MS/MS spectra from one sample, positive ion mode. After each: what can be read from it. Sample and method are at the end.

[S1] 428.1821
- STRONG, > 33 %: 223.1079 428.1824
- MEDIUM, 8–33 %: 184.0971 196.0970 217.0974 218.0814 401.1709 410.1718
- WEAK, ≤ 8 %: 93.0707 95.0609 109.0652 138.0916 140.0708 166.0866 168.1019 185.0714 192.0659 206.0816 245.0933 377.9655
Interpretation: Ion formula C22H26N3O6+; adduct and structure open. Estimated probability 0.96. RT = 2.5 min.
Peak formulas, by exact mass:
  138.0916 C8H12NO+
  184.0971 C9H14NO3+
  192.0659 C10H10NO3+
  196.0970 C10H14NO3+
  217.0974 C12H13N2O2+
  218.0814 C12H12NO3+
  223.1079 C11H15N2O3+
  245.0933 C13H13N2O3+
  401.1709 C21H25N2O6+ (HCN lost)
  410.1718 C22H24N3O5+ (H2O lost)
  428.1824 precursor

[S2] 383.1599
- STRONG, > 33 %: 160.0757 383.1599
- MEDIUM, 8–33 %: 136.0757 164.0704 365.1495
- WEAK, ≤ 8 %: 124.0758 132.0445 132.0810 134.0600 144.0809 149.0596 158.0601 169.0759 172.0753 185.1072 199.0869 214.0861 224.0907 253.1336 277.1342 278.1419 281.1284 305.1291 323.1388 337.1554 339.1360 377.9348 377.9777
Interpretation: Ion C21H23N2O5+, likely [M+H]+ of C21H22N2O5; structure open. Estimated probability 0.86. RT = 2.5 min.
Peak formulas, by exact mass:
  124.0758 C7H10NO+
  132.0445 C8H6NO+
  132.0810 C9H10N+
  134.0600 C8H8NO+
  136.0757 C8H10NO+
  144.0809 C10H10N+
  149.0596 C9H9O2+
  158.0601 C10H8NO+
  160.0757 C10H10NO+
  164.0704 C9H10NO2+
  169.0759 C11H9N2+
  214.0861 C13H12NO2+
  277.1342 C18H17N2O+
  281.1284 C17H17N2O2+
  305.1291 C19H17N2O2+ (C2H6O3 lost)
  323.1388 C19H19N2O3+ (C2H4O2 lost)
  337.1554 C20H21N2O3+ (CH2O2 lost)
  339.1360 C19H19N2O4+ (C2H4O lost)
  365.1495 C21H21N2O4+ (H2O lost)
  383.1599 precursor

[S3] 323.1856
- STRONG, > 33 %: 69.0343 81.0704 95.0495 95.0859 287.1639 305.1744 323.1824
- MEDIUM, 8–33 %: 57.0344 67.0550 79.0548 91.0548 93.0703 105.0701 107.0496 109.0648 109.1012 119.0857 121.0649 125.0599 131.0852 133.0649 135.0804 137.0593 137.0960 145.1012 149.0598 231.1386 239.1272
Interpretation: Ion formula C18H27O5+; adduct and structure open. Estimated probability 0.99. RT = 2.6 min.
Peak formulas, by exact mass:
  57.0344 C3H5O+
  67.0550 C5H7+
  69.0343 C4H5O+
  79.0548 C6H7+
  81.0704 C6H9+
  91.0548 C7H7+
  93.0703 C7H9+
  95.0495 C6H7O+
  95.0859 C7H11+
  105.0701 C8H9+
  107.0496 C7H7O+
  109.0648 C7H9O+
  109.1012 C8H13+
  119.0857 C9H11+
  121.0649 C8H9O+
  125.0599 C7H9O2+
  131.0852 C10H11+
  133.0649 C9H9O+
  135.0804 C9H11O+
  137.0593 C8H9O2+
  137.0960 C9H13O+
  145.1012 C11H13+
  149.0598 C9H9O2+
  231.1386 C15H19O2+ (C3H8O3 lost)
  239.1272 C13H19O4+ (C5H8O lost)
  287.1639 C18H23O3+ (2 H2O lost)
  305.1744 C18H25O4+ (H2O lost)

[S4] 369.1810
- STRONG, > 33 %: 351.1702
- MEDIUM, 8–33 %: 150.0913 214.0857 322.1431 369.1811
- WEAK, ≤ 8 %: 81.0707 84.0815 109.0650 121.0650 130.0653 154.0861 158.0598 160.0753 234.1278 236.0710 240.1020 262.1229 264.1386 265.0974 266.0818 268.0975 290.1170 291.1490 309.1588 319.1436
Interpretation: Ion C21H25N2O4+, likely [M+H]+ of C21H24N2O4; structure open. Estimated probability 0.98. RT = 2.6 min.
Peak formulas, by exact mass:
  150.0913 C9H12NO+
  154.0861 C8H12NO2+
  158.0598 C10H8NO+
  160.0753 C10H10NO+
  214.0857 C13H12NO2+
  236.0710 C15H10NO2+
  240.1020 C15H14NO2+
  262.1229 C18H16NO+
  319.1436 C20H19N2O2+ (CH6O2 lost)
  322.1431 C20H20NO3+ (CH5NO lost)
  351.1702 C21H23N2O3+ (H2O lost)
  369.1811 precursor

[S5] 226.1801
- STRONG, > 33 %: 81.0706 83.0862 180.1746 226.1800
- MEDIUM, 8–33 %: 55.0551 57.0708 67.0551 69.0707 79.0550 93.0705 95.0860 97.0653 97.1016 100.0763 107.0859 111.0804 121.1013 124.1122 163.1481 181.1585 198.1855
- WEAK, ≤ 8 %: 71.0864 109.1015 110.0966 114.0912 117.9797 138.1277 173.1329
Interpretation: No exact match. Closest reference: FA 13:1;O2 ([M+H-H2O]+ 227.1642), shifted by -0.9840 (+HN -O). 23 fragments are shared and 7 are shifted. Ion formula C13H24NO2+. Reads as O replaced by NH (such as acid to amide). The link is tentative. RT = 2.7 min.
Peak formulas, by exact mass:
  55.0551 C4H7+
  57.0708 C4H9+
  67.0551 C5H7+
  69.0707 C5H9+
  71.0864 C5H11+
  79.0550 C6H7+
  81.0706 C6H9+
  83.0862 C6H11+
  93.0705 C7H9+
  95.0860 C7H11+
  97.0653 C6H9O+
  97.1016 C7H13+
  100.0763 C5H10NO+
  107.0859 C8H11+
  109.1015 C8H13+
  110.0966 C7H12N+
  111.0804 C7H11O+
  114.0912 C6H12NO+
  124.1122 C8H14N+
  138.1277 C9H16N+ (C4H8O2 lost)
  163.1481 C12H19+ (CH5NO2 lost)
  180.1746 C12H22N+ (CH2O2 lost)
  181.1585 C12H21O+ (CH3NO lost)
  226.1800 precursor

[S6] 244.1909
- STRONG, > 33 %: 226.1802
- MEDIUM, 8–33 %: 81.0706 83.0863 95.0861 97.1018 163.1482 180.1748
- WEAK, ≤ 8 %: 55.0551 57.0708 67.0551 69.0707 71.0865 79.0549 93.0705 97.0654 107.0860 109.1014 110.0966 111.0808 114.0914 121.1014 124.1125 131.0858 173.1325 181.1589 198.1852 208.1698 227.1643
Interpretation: Ion C13H26NO3+, likely [M+H]+ of C13H25NO3; structure open. Estimated probability 0.99. RT = 2.7 min.
Chance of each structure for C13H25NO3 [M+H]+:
  13-amino-13-oxotridecanoic acid, NC(=O)CCCCCCCCCCCC(=O)O (in silico) 0.21
  not listed 0.79
Peak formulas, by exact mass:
  67.0551 C5H7+
  69.0707 C5H9+
  81.0706 C6H9+
  83.0863 C6H11+
  95.0861 C7H11+
  97.1018 C7H13+
  107.0860 C8H11+
  111.0808 C7H11O+
  163.1482 C12H19+ (CH7NO3 lost)
  173.1325 C13H17+ (H9NO3 lost)
  180.1748 C12H22N+ (CH2O2 + H2O lost)
  181.1589 C12H21O+ (CH5NO2 lost)
  198.1852 C12H24NO+ (CH2O2 lost)
  226.1802 C13H24NO2+ (H2O lost)

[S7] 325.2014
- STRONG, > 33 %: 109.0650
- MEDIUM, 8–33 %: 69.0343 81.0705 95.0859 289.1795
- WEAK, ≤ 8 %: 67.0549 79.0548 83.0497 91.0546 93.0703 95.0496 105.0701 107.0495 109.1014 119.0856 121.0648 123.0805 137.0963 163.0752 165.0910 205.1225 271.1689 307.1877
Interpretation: Ion formula C18H29O5+; adduct and structure open. Estimated probability 1.00. RT = 2.8 min.
Peak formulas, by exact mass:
  67.0549 C5H7+
  69.0343 C4H5O+
  79.0548 C6H7+
  81.0705 C6H9+
  91.0546 C7H7+
  93.0703 C7H9+
  95.0496 C6H7O+
  95.0859 C7H11+
  107.0495 C7H7O+
  109.0650 C7H9O+
  109.1014 C8H13+
  119.0856 C9H11+
  121.0648 C8H9O+
  137.0963 C9H13O+
  289.1795 C18H25O3+ (2 H2O lost)

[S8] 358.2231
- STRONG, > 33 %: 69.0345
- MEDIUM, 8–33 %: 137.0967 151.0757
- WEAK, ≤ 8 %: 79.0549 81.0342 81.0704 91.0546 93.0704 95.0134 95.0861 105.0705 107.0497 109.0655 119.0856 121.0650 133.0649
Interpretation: Ion C18H32NO6+, likely [M+NH4]+ of C18H28O6; structure open. Estimated probability 0.93. RT = 3.0 min.
Peak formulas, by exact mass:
  69.0345 C4H5O+
  79.0549 C6H7+
  81.0342 C5H5O+
  95.0134 C5H3O2+
  95.0861 C7H11+
  119.0856 C9H11+
  121.0650 C8H9O+
  137.0967 C9H13O+
  151.0757 C9H11O2+

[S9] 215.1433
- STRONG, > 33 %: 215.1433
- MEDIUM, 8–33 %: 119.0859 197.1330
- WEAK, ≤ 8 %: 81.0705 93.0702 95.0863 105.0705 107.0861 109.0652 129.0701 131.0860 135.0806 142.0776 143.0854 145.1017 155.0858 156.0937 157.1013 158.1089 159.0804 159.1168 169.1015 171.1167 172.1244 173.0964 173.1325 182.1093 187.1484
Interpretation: Ion formula C15H19O+; adduct and structure open. Estimated probability 1.00. RT = 3.1 min.
Peak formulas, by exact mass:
  81.0705 C6H9+
  93.0702 C7H9+
  95.0863 C7H11+
  105.0705 C8H9+
  107.0861 C8H11+
  109.0652 C7H9O+
  119.0859 C9H11+ (C6H8O lost)
  129.0701 C10H9+ (C5H10O lost)
  131.0860 C10H11+ (C5H8O lost)
  135.0806 C9H11O+ (C6H8 lost)
  143.0854 C11H11+ (C4H8O lost)
  145.1017 C11H13+ (C4H6O lost)
  155.0858 C12H11+ (C3H8O lost)
  156.0937 C12H12+•
  157.1013 C12H13+ (C3H6O lost)
  158.1089 C12H14+•
  159.0804 C11H11O+ (C4H8 lost)
  159.1168 C12H15+ (C3H4O lost)
  169.1015 C13H13+ (C2H6O lost)
  171.1167 C13H15+ (C2H4O lost)
  173.0964 C12H13O+ (C3H6 lost)
  173.1325 C13H17+ (C2H2O lost)
  182.1093 C14H14+•
  187.1484 C14H19+ (CO lost)
  197.1330 C15H17+ (H2O lost)
  215.1433 precursor

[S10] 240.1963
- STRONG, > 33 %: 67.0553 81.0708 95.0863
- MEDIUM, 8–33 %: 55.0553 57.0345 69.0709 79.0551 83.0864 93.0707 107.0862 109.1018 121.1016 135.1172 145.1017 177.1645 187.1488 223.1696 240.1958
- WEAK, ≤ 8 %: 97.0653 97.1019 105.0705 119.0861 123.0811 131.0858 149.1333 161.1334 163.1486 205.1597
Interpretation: Ion formula C14H26NO2+; adduct and structure open. Estimated probability 0.99. RT = 3.2 min.
Peak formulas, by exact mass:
  55.0553 C4H7+
  57.0345 C3H5O+
  67.0553 C5H7+
  69.0709 C5H9+
  79.0551 C6H7+
  81.0708 C6H9+
  83.0864 C6H11+
  93.0707 C7H9+
  95.0863 C7H11+
  97.1019 C7H13+
  107.0862 C8H11+
  109.1018 C8H13+
  119.0861 C9H11+
  131.0858 C10H11+
  135.1172 C10H15+
  145.1017 C11H13+ (C3H13NO2 lost)
  163.1486 C12H19+ (C2H7NO2 lost)
  177.1645 C13H21+ (CH5NO2 lost)
  187.1488 C14H19+ (2 H2O + NH3 lost)
  205.1597 C14H21O+ (H2O + NH3 lost)
  223.1696 C14H23O2+ (NH3 lost)
  240.1958 precursor

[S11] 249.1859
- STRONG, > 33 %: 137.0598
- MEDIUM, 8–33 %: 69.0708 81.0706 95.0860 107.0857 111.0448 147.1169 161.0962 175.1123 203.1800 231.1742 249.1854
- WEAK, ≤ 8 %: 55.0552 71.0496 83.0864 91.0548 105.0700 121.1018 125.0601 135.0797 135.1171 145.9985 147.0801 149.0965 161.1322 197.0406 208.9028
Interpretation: Ion formula C16H25O2+; adduct and structure open. Estimated probability 0.99. RT = 3.4 min.
Peak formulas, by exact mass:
  55.0552 C4H7+
  69.0708 C5H9+
  71.0496 C4H7O+
  81.0706 C6H9+
  83.0864 C6H11+
  91.0548 C7H7+
  95.0860 C7H11+
  105.0700 C8H9+
  107.0857 C8H11+
  111.0448 C6H7O2+
  125.0601 C7H9O2+
  135.1171 C10H15+
  137.0598 C8H9O2+
  147.0801 C10H11O+
  147.1169 C11H15+
  149.0965 C10H13O+
  161.0962 C11H13O+ (C5H12O lost)
  161.1322 C12H17+ (C4H8O2 lost)
  175.1123 C12H15O+ (C4H10O lost)
  203.1800 C15H23+ (CH2O2 lost)
  231.1742 C16H23O+ (H2O lost)
  249.1854 precursor

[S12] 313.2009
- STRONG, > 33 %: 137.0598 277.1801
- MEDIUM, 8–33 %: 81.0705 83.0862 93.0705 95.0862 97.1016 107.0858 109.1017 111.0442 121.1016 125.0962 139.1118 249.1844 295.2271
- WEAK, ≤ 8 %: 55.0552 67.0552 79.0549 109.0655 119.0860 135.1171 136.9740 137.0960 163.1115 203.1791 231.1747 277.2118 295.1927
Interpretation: Ion formula C17H29O5+; adduct and structure open. Estimated probability 0.99. RT = 3.4 min.
Peak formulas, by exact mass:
  55.0552 C4H7+
  67.0552 C5H7+
  79.0549 C6H7+
  81.0705 C6H9+
  83.0862 C6H11+
  93.0705 C7H9+
  95.0862 C7H11+
  97.1016 C7H13+
  107.0858 C8H11+
  109.0655 C7H9O+
  109.1017 C8H13+
  111.0442 C6H7O2+
  119.0860 C9H11+
  125.0962 C8H13O+
  135.1171 C10H15+
  137.0598 C8H9O2+
  137.0960 C9H13O+
  139.1118 C9H15O+
  163.1115 C11H15O+
  203.1791 C15H23+
  231.1747 C16H23O+ (CH6O4 lost)
  249.1844 C16H25O2+ (CH2O2 + H2O lost)
  277.1801 C17H25O3+ (2 H2O lost)
  295.1927 C17H27O4+ (H2O lost)

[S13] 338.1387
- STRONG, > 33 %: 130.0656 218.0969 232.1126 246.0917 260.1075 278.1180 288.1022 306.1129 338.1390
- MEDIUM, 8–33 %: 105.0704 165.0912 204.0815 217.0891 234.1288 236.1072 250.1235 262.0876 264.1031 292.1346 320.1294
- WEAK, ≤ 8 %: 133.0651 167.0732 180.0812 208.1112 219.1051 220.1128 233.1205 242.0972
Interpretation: Ion formula C20H20NO4+; adduct and structure open. Estimated probability 1.00. RT = 3.5 min.
Peak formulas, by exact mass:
  105.0704 C8H9+
  130.0656 C9H8N+
  165.0912 C10H13O2+
  204.0815 C15H10N+
  217.0891 C16H11N+•
  218.0969 C16H12N+
  232.1126 C17H14N+
  234.1288 C17H16N+
  236.1072 C16H14NO+
  242.0972 C18H12N+ (C2H8O4 lost)
  246.0917 C17H12NO+ (C3H8O3 lost)
  250.1235 C17H16NO+ (C3H4O3 lost)
  260.1075 C18H14NO+ (C2H6O3 lost)
  262.0876 C17H12NO2+ (C3H8O2 lost)
  264.1031 C17H14NO2+ (C3H6O2 lost)
  278.1180 C18H16NO2+ (C2H4O2 lost)
  288.1022 C19H14NO2+ (CH6O2 lost)
  292.1346 C19H18NO2+ (CH2O2 lost)
  306.1129 C19H16NO3+ (CH4O lost)
  320.1294 C20H18NO3+ (H2O lost)
  338.1390 precursor

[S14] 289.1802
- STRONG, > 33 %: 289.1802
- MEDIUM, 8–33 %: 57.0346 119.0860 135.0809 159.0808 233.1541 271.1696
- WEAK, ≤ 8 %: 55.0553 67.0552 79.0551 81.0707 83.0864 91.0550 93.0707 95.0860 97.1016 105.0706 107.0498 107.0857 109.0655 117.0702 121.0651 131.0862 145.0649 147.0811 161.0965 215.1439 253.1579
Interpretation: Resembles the [M+H-H2O]+ spectrum of Prostaglandin A1 (CCCCCC(O)C=CC1C=CC(=O)C1CCCCCCC(=O)O, m/z 319.2268); the precursor differs by -C2H6. 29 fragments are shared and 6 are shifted. That gives C18H25O3+. Treat the relationship as a lead only. RT = 3.5 min.
Peak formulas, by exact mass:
  55.0553 C4H7+
  67.0552 C5H7+
  79.0551 C6H7+
  81.0707 C6H9+
  83.0864 C6H11+
  91.0550 C7H7+
  93.0707 C7H9+
  95.0860 C7H11+
  105.0706 C8H9+
  107.0498 C7H7O+
  107.0857 C8H11+
  109.0655 C7H9O+
  117.0702 C9H9+
  119.0860 C9H11+
  121.0651 C8H9O+
  131.0862 C10H11+
  135.0809 C9H11O+
  145.0649 C10H9O+
  147.0811 C10H11O+
  159.0808 C11H11O+
  161.0965 C11H13O+
  271.1696 C18H23O2+ (H2O lost)
  289.1802 precursor

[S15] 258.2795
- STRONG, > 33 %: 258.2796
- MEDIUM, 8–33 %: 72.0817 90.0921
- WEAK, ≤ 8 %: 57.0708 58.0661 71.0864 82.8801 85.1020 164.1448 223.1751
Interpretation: Ion C16H36NO+, likely [M]+ of C16H36NO; structure open. Estimated probability 0.96. RT = 3.5 min.
Chance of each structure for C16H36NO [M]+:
  dodecyl-(2-hydroxyethyl)-dimethylazanium, CCCCCCCCCCCC[N+](C)(C)CCO 0.59
  not listed 0.41
Peak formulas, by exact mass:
  57.0708 C4H9+
  71.0864 C5H11+
  72.0817 C4H10N+
  85.1020 C6H13+
  90.0921 C4H12NO+
  258.2796 precursor

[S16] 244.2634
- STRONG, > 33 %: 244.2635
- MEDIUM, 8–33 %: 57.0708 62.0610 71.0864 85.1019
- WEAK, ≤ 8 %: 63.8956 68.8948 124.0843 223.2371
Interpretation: Ion C15H34NO+, likely [M+H]+ of C15H33NO; structure open. Estimated probability 0.99. RT = 3.6 min.
Chance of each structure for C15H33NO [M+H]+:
  2-(tridecan-2-ylamino)ethanol, CCCCCCCCCCCC(C)NCCO 0.16
  not listed 0.84
Peak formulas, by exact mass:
  57.0708 C4H9+
  62.0610 C2H8NO+
  71.0864 C5H11+
  85.1019 C6H13+
  244.2635 precursor

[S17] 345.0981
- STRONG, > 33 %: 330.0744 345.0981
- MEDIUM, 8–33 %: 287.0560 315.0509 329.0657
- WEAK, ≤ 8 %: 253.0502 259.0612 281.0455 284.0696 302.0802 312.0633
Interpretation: Level 2: santin | C18H16O7 | [M+H]+ | COc1ccc(-c2oc3cc(O)c(OC)c(O)c3c(=O)c2OC)cc1 Alternative with the same formula: Penduletin (COc1cc2oc(-c3ccc(O)cc3)c(OC)c(=O)c2c(O)c1OC). RT = 3.6 min.
Peak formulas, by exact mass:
  281.0455 C16H9O5+ (C2H8O2 lost)
  287.0560 C15H11O6+ (C3H6O lost)
  312.0633 C17H12O6+•
  315.0509 C16H11O7+ (C2H6 lost)
  329.0657 C17H13O7+ (CH4 lost)
  330.0744 C17H14O7+•
  345.0981 precursor

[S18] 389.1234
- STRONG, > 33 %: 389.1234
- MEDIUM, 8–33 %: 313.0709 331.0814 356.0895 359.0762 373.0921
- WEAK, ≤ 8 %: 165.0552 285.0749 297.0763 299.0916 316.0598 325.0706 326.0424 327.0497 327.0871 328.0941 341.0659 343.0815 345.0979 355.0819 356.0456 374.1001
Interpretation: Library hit: Artemetin; C20H20O8; [M+H]+; c1(OC)cc2oc(-c3ccc(OC)c(OC)c3)c(OC)c(=O)c2c(O)c1OC. (Phenylpropanoids and polyketides > Flavonoids). RT = 3.7 min.
Peak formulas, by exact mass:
  165.0552 C9H9O3+
  297.0763 C17H13O5+ (C3H8O3 lost)
  299.0916 C17H15O5+ (C3H6O3 lost)
  313.0709 C17H13O6+ (C3H8O2 lost)
  325.0706 C18H13O6+ (C2H8O2 lost)
  327.0497 C17H11O7+ (C3H10O lost)
  327.0871 C18H15O6+ (C2H6O2 lost)
  328.0941 C18H16O6+•
  331.0814 C17H15O7+ (C3H6O lost)
  341.0659 C18H13O7+ (C2H8O lost)
  343.0815 C18H15O7+ (C2H6O lost)
  345.0979 C18H17O7+ (C2H4O lost)
  355.0819 C19H15O7+ (CH6O lost)
  356.0895 C19H16O7+•
  359.0762 C18H15O8+ (C2H6 lost)
  373.0921 C19H17O8+ (CH4 lost)
  374.1001 C19H18O8+•
  389.1234 precursor

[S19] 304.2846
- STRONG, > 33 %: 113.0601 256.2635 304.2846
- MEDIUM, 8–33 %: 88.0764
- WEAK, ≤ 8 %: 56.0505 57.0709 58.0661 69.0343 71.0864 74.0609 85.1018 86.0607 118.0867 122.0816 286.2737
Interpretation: Ion formula C17H38NO3+; adduct and structure open. Likely class: Organonitrogen compounds. Estimated probability 0.99. RT = 3.7 min.
Peak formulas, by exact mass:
  56.0505 C3H6N+
  57.0709 C4H9+
  58.0661 C3H8N+
  69.0343 C4H5O+
  71.0864 C5H11+
  74.0609 C3H8NO+
  86.0607 C4H8NO+
  88.0764 C4H10NO+
  113.0601 C6H9O2+
  118.0867 C5H12NO2+
  122.0816 C4H12NO3+
  256.2635 C16H34NO+ (CH4O2 lost)
  286.2737 C17H36NO2+ (H2O lost)
  304.2846 precursor

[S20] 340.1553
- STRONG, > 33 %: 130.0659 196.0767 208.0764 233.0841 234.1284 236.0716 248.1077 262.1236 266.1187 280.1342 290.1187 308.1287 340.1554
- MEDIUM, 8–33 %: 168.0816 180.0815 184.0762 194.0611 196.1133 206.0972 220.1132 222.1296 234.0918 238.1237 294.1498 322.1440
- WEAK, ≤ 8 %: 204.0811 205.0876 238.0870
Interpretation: Ion C20H22NO4+, likely [M+H]+ of C20H21NO4; structure open. Estimated probability 0.82. RT = 3.8 min.
Peak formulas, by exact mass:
  130.0659 C9H8N+
  168.0816 C12H10N+
  180.0815 C13H10N+
  184.0762 C12H10NO+
  194.0611 C13H8NO+
  196.0767 C13H10NO+
  196.1133 C14H14N+
  204.0811 C15H10N+
  205.0876 C12H13O3+
  206.0972 C15H12N+
  208.0764 C14H10NO+
  220.1132 C16H14N+
  222.1296 C16H16N+
  233.0841 C16H11NO+•
  234.0918 C16H12NO+
  234.1284 C17H16N+
  236.0716 C15H10NO2+
  238.0870 C15H12NO2+
  238.1237 C16H16NO+
  248.1077 C17H14NO+ (C3H8O3 lost)
  262.1236 C18H16NO+ (C2H6O3 lost)
  266.1187 C17H16NO2+ (C3H6O2 lost)
  280.1342 C18H18NO2+ (C2H4O2 lost)
  290.1187 C19H16NO2+ (CH6O2 lost)
  294.1498 C19H20NO2+ (CH2O2 lost)
  308.1287 C19H18NO3+ (CH4O lost)
  322.1440 C20H20NO3+ (H2O lost)
  340.1554 precursor

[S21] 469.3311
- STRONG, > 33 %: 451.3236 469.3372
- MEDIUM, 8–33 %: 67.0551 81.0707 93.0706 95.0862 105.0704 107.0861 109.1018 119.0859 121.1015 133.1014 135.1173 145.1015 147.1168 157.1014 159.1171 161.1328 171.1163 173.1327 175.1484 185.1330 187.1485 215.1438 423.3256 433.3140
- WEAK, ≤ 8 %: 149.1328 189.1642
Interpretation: Ion formula C30H45O4+; adduct and structure open. Likely class: Prenol lipids. Estimated probability 1.00. RT = 3.8 min.
Peak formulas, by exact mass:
  67.0551 C5H7+
  81.0707 C6H9+
  93.0706 C7H9+
  95.0862 C7H11+
  105.0704 C8H9+
  107.0861 C8H11+
  109.1018 C8H13+
  119.0859 C9H11+
  133.1014 C10H13+
  135.1173 C10H15+
  145.1015 C11H13+
  147.1168 C11H15+
  149.1328 C11H17+
  157.1014 C12H13+
  159.1171 C12H15+
  161.1328 C12H17+
  173.1327 C13H17+
  175.1484 C13H19+
  185.1330 C14H17+
  187.1485 C14H19+
  189.1642 C14H21+
  215.1438 C15H19O+
  423.3256 C29H43O2+ (CH2O2 lost)
  433.3140 C30H41O2+ (2 H2O lost)
  451.3236 C30H43O3+ (H2O lost)
  469.3372 precursor

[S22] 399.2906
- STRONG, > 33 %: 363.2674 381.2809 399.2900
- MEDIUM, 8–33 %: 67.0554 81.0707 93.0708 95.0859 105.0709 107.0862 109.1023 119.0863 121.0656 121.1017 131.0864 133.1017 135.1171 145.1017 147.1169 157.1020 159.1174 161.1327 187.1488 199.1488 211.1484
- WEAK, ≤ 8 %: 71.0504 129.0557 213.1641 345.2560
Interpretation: Level 3: related to the [M+H-H2O]+ ion of 9-acetyl-17-hydroxy-10,14-dimethyl-20-oxahexacyclo[11.9.0.0<2,10>.0<4,9>.0<14, 19>.0<19,21>]docosane, CC(=O)C12CCCCC1CC1C3CC4OC45CC(O)CCC5(C)C3CCC12C, with +CH2O (+30.0106 Da). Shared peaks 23, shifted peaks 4. Ion formula C26H39O3+. The link is tentative. RT = 3.9 min.
Peak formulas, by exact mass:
  67.0554 C5H7+
  81.0707 C6H9+
  93.0708 C7H9+
  95.0859 C7H11+
  105.0709 C8H9+
  107.0862 C8H11+
  109.1023 C8H13+
  119.0863 C9H11+
  121.0656 C8H9O+
  131.0864 C10H11+
  133.1017 C10H13+
  135.1171 C10H15+
  145.1017 C11H13+
  147.1169 C11H15+
  157.1020 C12H13+
  159.1174 C12H15+
  161.1327 C12H17+
  187.1488 C14H19+
  199.1488 C15H19+
  211.1484 C16H19+
  213.1641 C16H21+
  363.2674 C26H35O+ (2 H2O lost)
  381.2809 C26H37O2+ (H2O lost)
  399.2900 precursor

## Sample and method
Sample origin: Tabernaemontana coffeoides
Instrument: Q Exactive
Study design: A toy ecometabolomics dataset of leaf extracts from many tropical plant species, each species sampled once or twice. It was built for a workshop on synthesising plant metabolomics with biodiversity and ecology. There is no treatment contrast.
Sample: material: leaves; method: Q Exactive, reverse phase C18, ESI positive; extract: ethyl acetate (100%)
Data set: sdiv ecometabolomics toydataset
Keywords: ecometabolomics
